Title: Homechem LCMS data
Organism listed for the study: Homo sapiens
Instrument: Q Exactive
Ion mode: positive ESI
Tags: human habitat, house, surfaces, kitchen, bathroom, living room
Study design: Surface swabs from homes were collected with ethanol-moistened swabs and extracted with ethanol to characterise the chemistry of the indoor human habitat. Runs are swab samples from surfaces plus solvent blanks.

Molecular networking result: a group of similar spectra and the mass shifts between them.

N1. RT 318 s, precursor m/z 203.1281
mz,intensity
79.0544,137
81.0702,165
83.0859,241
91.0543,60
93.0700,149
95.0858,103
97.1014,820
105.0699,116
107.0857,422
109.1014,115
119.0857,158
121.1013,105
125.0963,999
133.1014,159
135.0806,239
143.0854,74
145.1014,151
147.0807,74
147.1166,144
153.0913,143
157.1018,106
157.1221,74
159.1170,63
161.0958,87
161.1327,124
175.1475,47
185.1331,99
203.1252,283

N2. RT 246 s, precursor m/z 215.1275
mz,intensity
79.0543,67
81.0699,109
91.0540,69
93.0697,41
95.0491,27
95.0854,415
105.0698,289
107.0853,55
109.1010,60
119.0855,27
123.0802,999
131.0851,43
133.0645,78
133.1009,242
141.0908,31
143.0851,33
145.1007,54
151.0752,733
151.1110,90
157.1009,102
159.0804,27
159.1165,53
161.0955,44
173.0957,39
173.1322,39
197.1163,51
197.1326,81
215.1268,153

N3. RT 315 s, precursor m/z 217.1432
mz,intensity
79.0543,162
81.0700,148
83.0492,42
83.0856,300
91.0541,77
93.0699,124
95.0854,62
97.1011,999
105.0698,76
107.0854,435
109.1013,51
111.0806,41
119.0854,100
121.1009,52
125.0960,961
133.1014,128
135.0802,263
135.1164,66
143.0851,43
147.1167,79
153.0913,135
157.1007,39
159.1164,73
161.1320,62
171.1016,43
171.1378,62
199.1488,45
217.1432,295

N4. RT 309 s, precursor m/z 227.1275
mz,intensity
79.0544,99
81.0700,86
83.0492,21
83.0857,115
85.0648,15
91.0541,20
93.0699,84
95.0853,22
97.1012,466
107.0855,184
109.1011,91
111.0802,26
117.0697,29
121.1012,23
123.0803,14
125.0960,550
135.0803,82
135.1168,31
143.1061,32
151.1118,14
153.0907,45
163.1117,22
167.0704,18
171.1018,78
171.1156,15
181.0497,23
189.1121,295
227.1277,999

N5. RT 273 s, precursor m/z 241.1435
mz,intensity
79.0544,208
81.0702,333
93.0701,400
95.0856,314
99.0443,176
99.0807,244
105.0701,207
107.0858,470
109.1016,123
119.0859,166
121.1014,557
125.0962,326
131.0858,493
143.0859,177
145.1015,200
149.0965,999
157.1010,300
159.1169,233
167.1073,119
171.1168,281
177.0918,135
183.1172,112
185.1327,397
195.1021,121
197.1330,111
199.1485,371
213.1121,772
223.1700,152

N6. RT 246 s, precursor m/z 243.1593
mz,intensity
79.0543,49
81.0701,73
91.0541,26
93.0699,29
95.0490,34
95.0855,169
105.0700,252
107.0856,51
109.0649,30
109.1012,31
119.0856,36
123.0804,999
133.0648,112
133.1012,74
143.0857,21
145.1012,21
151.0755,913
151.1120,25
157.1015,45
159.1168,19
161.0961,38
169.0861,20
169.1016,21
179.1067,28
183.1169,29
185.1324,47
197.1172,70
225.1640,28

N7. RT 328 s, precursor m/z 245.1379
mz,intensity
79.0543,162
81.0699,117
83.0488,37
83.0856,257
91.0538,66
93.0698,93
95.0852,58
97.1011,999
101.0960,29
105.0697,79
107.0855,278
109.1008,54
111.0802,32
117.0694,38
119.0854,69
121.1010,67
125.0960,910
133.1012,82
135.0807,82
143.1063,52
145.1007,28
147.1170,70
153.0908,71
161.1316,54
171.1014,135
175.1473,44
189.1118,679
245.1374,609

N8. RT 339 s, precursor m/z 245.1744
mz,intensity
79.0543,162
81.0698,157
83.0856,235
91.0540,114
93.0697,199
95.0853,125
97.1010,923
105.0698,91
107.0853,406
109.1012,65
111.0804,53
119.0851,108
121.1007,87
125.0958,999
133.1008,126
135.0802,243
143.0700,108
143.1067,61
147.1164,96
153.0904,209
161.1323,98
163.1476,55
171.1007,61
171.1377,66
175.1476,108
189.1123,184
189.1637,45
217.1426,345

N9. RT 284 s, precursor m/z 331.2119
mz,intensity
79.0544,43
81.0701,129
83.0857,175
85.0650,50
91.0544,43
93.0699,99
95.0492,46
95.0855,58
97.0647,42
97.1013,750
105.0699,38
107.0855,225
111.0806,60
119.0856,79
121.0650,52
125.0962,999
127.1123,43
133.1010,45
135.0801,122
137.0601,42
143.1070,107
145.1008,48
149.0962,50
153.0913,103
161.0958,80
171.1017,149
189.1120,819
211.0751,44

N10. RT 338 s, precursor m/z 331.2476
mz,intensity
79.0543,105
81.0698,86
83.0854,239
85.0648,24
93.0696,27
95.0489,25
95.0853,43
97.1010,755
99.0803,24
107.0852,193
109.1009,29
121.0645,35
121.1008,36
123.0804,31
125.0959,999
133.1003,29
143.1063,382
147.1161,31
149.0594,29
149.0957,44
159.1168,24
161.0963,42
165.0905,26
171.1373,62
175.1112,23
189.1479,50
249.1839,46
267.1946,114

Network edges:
N8 vs N3: delta m/z 28.0311, +C2H4
N3 vs N1: delta m/z 14.0152, +CH2
N7 vs N3: delta m/z 27.9947, +CO
N10 vs N3: delta m/z 114.1043, +C7H14O
N3 vs N2: delta m/z 2.0157, +H2
N5 vs N3: delta m/z 24.0003, +C2
N7 vs N4: delta m/z 18.0104, +H2O
N9 vs N7: delta m/z 86.0739, +C5H10O
N6 vs N2: delta m/z 28.0318, +C2H4

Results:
N8: Formula C13H24O4, ion [M+H]+. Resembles Diethyl azelate (CCOC(=O)CCCCCCCC(=O)OCC) but not peak for peak; possibly an isomer.
N3: Composition C11H21O4+; not identified further.
N1: Ion C10H19O4+, likely [M+H]+ of C10H18O4; structure open.
N7: Composition C12H21O5+; not identified further. May be an in-source fragment. (p = 1.00)
N10: Ion C18H35O5+, likely [M+H]+ of C18H34O5; structure open.
N2: Peaks explained: 151.0752 C9H11O2+, 105.0698 C8H9+, 95.0854 C7H11+. Composition C11H19O4+; not identified further. (p = 1.00)
N5: Ion C13H21O4+, likely [M+H]+ of C13H20O4; structure open. (p = 0.91)
N4: Composition C12H19O4+; not identified further.
N9: Ion C17H31O6+, likely [M+H]+ of C17H30O6; structure open.
N6: Ion C13H23O4+, likely [M+H]+ of C13H22O4; structure open. (p = 0.93)
